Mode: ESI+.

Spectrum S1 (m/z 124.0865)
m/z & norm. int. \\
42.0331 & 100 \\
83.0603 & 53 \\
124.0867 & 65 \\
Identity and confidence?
The ion is C6H10N3+. Confidence 0.98. RT = 682 s.
Fragment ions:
124.0867 = C6H10N3+ precursor
83.0603 = C4H7N2+ (loss of C2H3N)
42.0331 = C2H4N+ (loss of C4H6N2)

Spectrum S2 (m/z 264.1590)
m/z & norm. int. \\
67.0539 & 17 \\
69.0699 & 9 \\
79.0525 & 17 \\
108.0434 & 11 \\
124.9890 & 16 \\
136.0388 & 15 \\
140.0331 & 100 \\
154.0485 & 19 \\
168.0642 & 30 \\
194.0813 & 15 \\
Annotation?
C15H22NO3+; most likely C15H21NO3 as [M+H]+. No structure assigned. Confidence 0.91. RT = 685 s.
Structure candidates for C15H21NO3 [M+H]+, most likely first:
Pyridoxatin, C=CC1CC(C)CC(C)C1c1c(O)ccn(O)c1=O (0.38)
CC1CCC2C(C1)c1c(ccn(O)c1=O)OC2(C)C (0.11)
C=C(C)C1CCC(C)CC1c1c(O)ccn(O)c1=O (0.07)
CC1CC(C)C2c3c(ccn(O)c3=O)OC(C)C2C1 (in silico) (0.05)
something else (0.39)
Fragment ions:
194.0813 = C10H12NO3+ (loss of C5H10)
168.0642 = C8H10NO3+ (loss of C7H12)
154.0485 = C7H8NO3+
140.0331 = C6H6NO3+
136.0388 = C7H6NO2+
108.0434 = C6H6NO+
69.0699 = C5H9+
67.0539 = C5H7+

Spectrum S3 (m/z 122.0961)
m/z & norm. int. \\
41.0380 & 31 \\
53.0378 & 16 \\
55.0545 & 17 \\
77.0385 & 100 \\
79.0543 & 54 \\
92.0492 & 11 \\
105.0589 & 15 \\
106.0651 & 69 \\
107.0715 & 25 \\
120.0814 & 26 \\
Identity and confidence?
C8H12N+; most likely C8H11N as [M+H]+. No structure assigned. Class: Pyridines and derivatives. Confidence 0.97. RT = 687 s.
Structure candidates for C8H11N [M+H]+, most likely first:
2,4,6-Trimethylpyridine, Cc1cc(C)nc(C)c1 (0.28)
2,3,6-trimethylpyridine, Cc1ccc(C)c(C)n1 (0.06)
2,3,5-Trimethylpyridine, Cc1cnc(C)c(C)c1 (0.04)
something else (0.62)
Fragment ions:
106.0651 = C7H8N+ (loss of CH4)
92.0492 = C6H6N+ (loss of C2H6)
79.0543 = C6H7+ (loss of C2H5N)
77.0385 = C6H5+ (loss of C2H7N)
55.0545 = C4H7+ (loss of C4H5N)
53.0378 = C4H5+ (loss of C4H7N)
41.0380 = C3H5+ (loss of C5H7N)

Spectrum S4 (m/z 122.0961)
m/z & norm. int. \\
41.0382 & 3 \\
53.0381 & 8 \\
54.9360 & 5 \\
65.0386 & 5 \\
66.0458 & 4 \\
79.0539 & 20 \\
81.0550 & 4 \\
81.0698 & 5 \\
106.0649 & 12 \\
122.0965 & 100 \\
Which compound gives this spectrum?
C8H12N+; most likely C8H11N as [M+H]+. No structure assigned. Class: Pyridines and derivatives. Confidence 0.93. RT = 678 s.
Structure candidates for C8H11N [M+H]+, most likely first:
2,4,6-Trimethylpyridine, Cc1cc(C)nc(C)c1 (0.48)
2,3,6-trimethylpyridine, Cc1ccc(C)c(C)n1 (0.06)
something else (0.46)
Fragment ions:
122.0965 = C8H12N+ precursor
106.0649 = C7H8N+ (loss of CH4)
81.0698 = C6H9+ (loss of C2H3N)
79.0539 = C6H7+ (loss of C2H5N)
65.0386 = C5H5+ (loss of C3H7N)
53.0381 = C4H5+ (loss of C4H7N)
41.0382 = C3H5+ (loss of C5H7N)

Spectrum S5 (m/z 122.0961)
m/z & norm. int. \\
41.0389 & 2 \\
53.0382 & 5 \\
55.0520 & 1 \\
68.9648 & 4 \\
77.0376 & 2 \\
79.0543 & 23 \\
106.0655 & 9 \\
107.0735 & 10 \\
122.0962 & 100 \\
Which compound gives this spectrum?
C8H12N+; most likely C8H11N as [M+H]+. No structure assigned. Class: Pyridines and derivatives. Confidence 0.97. RT = 685 s.
Structure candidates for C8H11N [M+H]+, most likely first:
2,4,6-Trimethylpyridine, Cc1cc(C)nc(C)c1 (0.48)
2,3,6-trimethylpyridine, Cc1ccc(C)c(C)n1 (0.06)
something else (0.46)
Fragment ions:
122.0962 = C8H12N+ precursor
107.0735 = C7H9N+•
106.0655 = C7H8N+ (loss of CH4)
79.0543 = C6H7+ (loss of C2H5N)
77.0376 = C6H5+ (loss of C2H7N)
53.0382 = C4H5+ (loss of C4H7N)
41.0389 = C3H5+ (loss of C5H7N)

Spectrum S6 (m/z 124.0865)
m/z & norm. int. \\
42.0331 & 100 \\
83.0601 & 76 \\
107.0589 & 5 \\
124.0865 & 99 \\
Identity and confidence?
The ion is C6H10N3+. Confidence 0.98. RT = 686 s.
Fragment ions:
124.0865 = C6H10N3+ precursor
83.0601 = C4H7N2+ (loss of C2H3N)
42.0331 = C2H4N+ (loss of C4H6N2)

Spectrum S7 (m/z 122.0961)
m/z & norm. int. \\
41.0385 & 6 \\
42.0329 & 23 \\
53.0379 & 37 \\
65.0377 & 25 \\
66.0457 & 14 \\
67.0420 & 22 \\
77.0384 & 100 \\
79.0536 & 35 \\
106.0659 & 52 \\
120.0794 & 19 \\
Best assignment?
C8H12N+; most likely C8H11N as [M+H]+. No structure assigned. Class: Pyridines and derivatives. Confidence 0.98. RT = 685 s.
Structure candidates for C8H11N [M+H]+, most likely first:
2,4,6-Trimethylpyridine, Cc1cc(C)nc(C)c1 (0.28)
2,3,6-trimethylpyridine, Cc1ccc(C)c(C)n1 (0.06)
2,3,5-Trimethylpyridine, Cc1cnc(C)c(C)c1 (0.04)
something else (0.62)
Fragment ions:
79.0536 = C6H7+ (loss of C2H5N)
77.0384 = C6H5+ (loss of C2H7N)
65.0377 = C5H5+ (loss of C3H7N)
53.0379 = C4H5+ (loss of C4H7N)
42.0329 = C2H4N+ (loss of C6H8)
41.0385 = C3H5+ (loss of C5H7N)

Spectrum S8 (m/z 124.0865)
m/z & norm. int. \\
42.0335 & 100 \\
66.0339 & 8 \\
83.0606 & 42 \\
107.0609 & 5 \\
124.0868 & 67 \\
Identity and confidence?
The ion is C6H10N3+. Confidence 1.00. RT = 681 s.
Fragment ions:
124.0868 = C6H10N3+ precursor
107.0609 = C6H7N2+ (loss of NH3)
83.0606 = C4H7N2+ (loss of C2H3N)
66.0339 = C4H4N+ (loss of C2H6N2)
42.0335 = C2H4N+ (loss of C4H6N2)

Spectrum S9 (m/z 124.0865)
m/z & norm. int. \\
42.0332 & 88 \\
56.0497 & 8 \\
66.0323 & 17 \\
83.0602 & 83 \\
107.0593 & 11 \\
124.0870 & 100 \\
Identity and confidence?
The ion is C6H10N3+. Confidence 1.00. RT = 679 s.
Fragment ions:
124.0870 = C6H10N3+ precursor
107.0593 = C6H7N2+ (loss of NH3)
83.0602 = C4H7N2+ (loss of C2H3N)
56.0497 = C3H6N+ (loss of C3H4N2)
42.0332 = C2H4N+ (loss of C4H6N2)

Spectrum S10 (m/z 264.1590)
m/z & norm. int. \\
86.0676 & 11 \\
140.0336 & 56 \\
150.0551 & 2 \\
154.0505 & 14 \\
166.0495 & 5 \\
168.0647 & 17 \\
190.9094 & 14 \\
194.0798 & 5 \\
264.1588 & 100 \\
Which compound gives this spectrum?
C15H22NO3+; most likely C15H21NO3 as [M+H]+. No structure assigned. Confidence 0.91. RT = 685 s.
Structure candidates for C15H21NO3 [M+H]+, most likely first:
Pyridoxatin, C=CC1CC(C)CC(C)C1c1c(O)ccn(O)c1=O (0.38)
CC1CCC2C(C1)c1c(ccn(O)c1=O)OC2(C)C (0.11)
C=C(C)C1CCC(C)CC1c1c(O)ccn(O)c1=O (0.07)
CC1CC(C)C2c3c(ccn(O)c3=O)OC(C)C2C1 (in silico) (0.05)
something else (0.39)
Fragment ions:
264.1588 = C15H22NO3+ precursor
194.0798 = C10H12NO3+ (loss of C5H10)
168.0647 = C8H10NO3+ (loss of C7H12)
166.0495 = C8H8NO3+ (loss of C7H14)
150.0551 = C8H8NO2+
140.0336 = C6H6NO3+

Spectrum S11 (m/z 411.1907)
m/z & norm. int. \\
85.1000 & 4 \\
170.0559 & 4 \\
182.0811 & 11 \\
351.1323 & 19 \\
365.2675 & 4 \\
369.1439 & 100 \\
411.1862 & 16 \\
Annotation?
The ion is C23H27N2O5+. Confidence 0.97. RT = 685 s.
Fragment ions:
411.1862 = C23H27N2O5+ precursor
369.1439 = C20H21N2O5+ (loss of C3H6)
351.1323 = C20H19N2O4+ (loss of C3H8O)
182.0811 = C9H12NO3+
85.1000 = C6H13+

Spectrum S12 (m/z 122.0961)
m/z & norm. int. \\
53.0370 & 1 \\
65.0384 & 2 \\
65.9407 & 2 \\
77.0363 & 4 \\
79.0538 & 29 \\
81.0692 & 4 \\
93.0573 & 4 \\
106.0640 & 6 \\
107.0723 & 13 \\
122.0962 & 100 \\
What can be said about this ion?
C8H12N+; most likely C8H11N as [M+H]+. No structure assigned. Class: Pyridines and derivatives. Confidence 0.98. RT = 686 s.
Structure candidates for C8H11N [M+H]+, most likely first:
2,4,6-Trimethylpyridine, Cc1cc(C)nc(C)c1 (0.48)
2,3,6-trimethylpyridine, Cc1ccc(C)c(C)n1 (0.06)
something else (0.46)
Fragment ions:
122.0962 = C8H12N+ precursor
107.0723 = C7H9N+•
106.0640 = C7H8N+ (loss of CH4)
93.0573 = C6H7N+•
81.0692 = C6H9+ (loss of C2H3N)
79.0538 = C6H7+ (loss of C2H5N)
65.0384 = C5H5+ (loss of C3H7N)

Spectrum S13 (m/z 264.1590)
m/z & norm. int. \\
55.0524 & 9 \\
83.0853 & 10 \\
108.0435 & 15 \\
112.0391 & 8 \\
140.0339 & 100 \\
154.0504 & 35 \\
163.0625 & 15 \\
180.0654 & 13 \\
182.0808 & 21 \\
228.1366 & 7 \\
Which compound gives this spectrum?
C15H22NO3+; most likely C15H21NO3 as [M+H]+. No structure assigned. Confidence 0.93. RT = 688 s.
Structure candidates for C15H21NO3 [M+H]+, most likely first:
Pyridoxatin, C=CC1CC(C)CC(C)C1c1c(O)ccn(O)c1=O (0.38)
CC1CCC2C(C1)c1c(ccn(O)c1=O)OC2(C)C (0.11)
C=C(C)C1CCC(C)CC1c1c(O)ccn(O)c1=O (0.07)
CC1CC(C)C2c3c(ccn(O)c3=O)OC(C)C2C1 (in silico) (0.05)
something else (0.39)
Fragment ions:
228.1366 = C15H18NO+ (loss of 2 H2O)
182.0808 = C9H12NO3+ (loss of C6H10)
180.0654 = C9H10NO3+ (loss of C6H12)
163.0625 = C9H9NO2+•
140.0339 = C6H6NO3+
112.0391 = C5H6NO2+
108.0435 = C6H6NO+
83.0853 = C6H11+

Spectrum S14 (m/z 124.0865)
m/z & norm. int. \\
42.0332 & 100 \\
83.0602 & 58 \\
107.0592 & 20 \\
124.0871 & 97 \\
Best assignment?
The ion is C6H10N3+. Confidence 1.00. RT = 687 s.
Fragment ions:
124.0871 = C6H10N3+ precursor
107.0592 = C6H7N2+ (loss of NH3)
83.0602 = C4H7N2+ (loss of C2H3N)
42.0332 = C2H4N+ (loss of C4H6N2)

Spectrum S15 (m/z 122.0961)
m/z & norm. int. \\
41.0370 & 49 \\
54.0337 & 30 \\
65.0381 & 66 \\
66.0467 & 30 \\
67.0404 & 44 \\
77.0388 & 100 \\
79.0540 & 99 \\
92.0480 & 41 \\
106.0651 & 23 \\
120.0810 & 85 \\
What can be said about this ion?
C8H12N+; most likely C8H11N as [M+H]+. No structure assigned. Class: Pyridines and derivatives. Confidence 0.96. RT = 681 s.
Structure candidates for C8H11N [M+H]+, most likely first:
2,4,6-Trimethylpyridine, Cc1cc(C)nc(C)c1 (0.28)
2,3,6-trimethylpyridine, Cc1ccc(C)c(C)n1 (0.06)
2,3,5-Trimethylpyridine, Cc1cnc(C)c(C)c1 (0.04)
something else (0.62)
Fragment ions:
106.0651 = C7H8N+ (loss of CH4)
79.0540 = C6H7+ (loss of C2H5N)
77.0388 = C6H5+ (loss of C2H7N)
65.0381 = C5H5+ (loss of C3H7N)
54.0337 = C3H4N+ (loss of C5H8)

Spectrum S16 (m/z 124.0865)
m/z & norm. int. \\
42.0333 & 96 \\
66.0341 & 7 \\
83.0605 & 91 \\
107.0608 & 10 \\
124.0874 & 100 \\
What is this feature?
The ion is C6H10N3+. Confidence 1.00. RT = 683 s.
Fragment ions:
124.0874 = C6H10N3+ precursor
107.0608 = C6H7N2+ (loss of NH3)
83.0605 = C4H7N2+ (loss of C2H3N)
66.0341 = C4H4N+ (loss of C2H6N2)
42.0333 = C2H4N+ (loss of C4H6N2)

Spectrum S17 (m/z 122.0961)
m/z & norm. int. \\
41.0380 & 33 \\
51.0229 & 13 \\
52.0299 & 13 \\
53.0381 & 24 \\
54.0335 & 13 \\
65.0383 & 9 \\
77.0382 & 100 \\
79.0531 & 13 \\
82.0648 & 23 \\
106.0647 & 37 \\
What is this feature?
C8H12N+; most likely C8H11N as [M+H]+. No structure assigned. Class: Pyridines and derivatives. Confidence 0.94. RT = 678 s.
Structure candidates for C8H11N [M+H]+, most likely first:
2,4,6-Trimethylpyridine, Cc1cc(C)nc(C)c1 (0.28)
2,3,6-trimethylpyridine, Cc1ccc(C)c(C)n1 (0.06)
2,3,5-Trimethylpyridine, Cc1cnc(C)c(C)c1 (0.04)
something else (0.62)
Fragment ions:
106.0647 = C7H8N+ (loss of CH4)
82.0648 = C5H8N+ (loss of C3H4)
79.0531 = C6H7+ (loss of C2H5N)
77.0382 = C6H5+ (loss of C2H7N)
65.0383 = C5H5+ (loss of C3H7N)
54.0335 = C3H4N+ (loss of C5H8)
53.0381 = C4H5+ (loss of C4H7N)
51.0229 = C4H3+ (loss of C4H9N)
41.0380 = C3H5+ (loss of C5H7N)

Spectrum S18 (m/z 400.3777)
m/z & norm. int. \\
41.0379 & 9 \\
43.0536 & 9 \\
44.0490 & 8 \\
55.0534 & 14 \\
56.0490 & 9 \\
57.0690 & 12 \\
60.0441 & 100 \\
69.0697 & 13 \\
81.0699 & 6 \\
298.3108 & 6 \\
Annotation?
C24H50NO3+; most likely C24H49NO3 as [M+H]+. No structure assigned. Confidence 0.93. RT = 683 s.
Fragment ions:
298.3108 = C19H40NO+
81.0699 = C6H9+
69.0697 = C5H9+
60.0441 = C2H6NO+
57.0690 = C4H9+
56.0490 = C3H6N+
55.0534 = C4H7+
44.0490 = C2H6N+
43.0536 = C3H7+
41.0379 = C3H5+

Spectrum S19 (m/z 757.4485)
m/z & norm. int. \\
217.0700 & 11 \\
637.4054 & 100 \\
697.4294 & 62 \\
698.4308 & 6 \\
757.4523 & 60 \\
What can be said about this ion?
Not annotated. RT = 679 s

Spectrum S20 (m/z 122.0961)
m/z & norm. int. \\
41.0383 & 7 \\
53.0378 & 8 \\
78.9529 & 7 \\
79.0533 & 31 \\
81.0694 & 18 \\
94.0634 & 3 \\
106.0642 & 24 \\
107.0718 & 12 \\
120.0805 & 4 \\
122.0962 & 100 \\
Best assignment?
The ion is C8H12N+. Confidence 1.00. RT = 687 s.
Fragment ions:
122.0962 = C8H12N+ precursor
107.0718 = C7H9N+•
106.0642 = C7H8N+ (loss of CH4)
81.0694 = C6H9+ (loss of C2H3N)
79.0533 = C6H7+ (loss of C2H5N)
53.0378 = C4H5+ (loss of C4H7N)
41.0383 = C3H5+ (loss of C5H7N)

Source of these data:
Organism: Aspergillus section Flavi
Mass spectrometer: Agilent Quadrupole Time-of-Flight LC/MS
Study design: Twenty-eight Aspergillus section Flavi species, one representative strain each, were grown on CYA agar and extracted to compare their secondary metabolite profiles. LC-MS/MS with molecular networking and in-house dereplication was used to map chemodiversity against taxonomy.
Medium: Czapek yeast agar (CYA)
Extract: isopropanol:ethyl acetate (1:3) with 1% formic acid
Time: 7 days
Material: agar culture plugs
Title: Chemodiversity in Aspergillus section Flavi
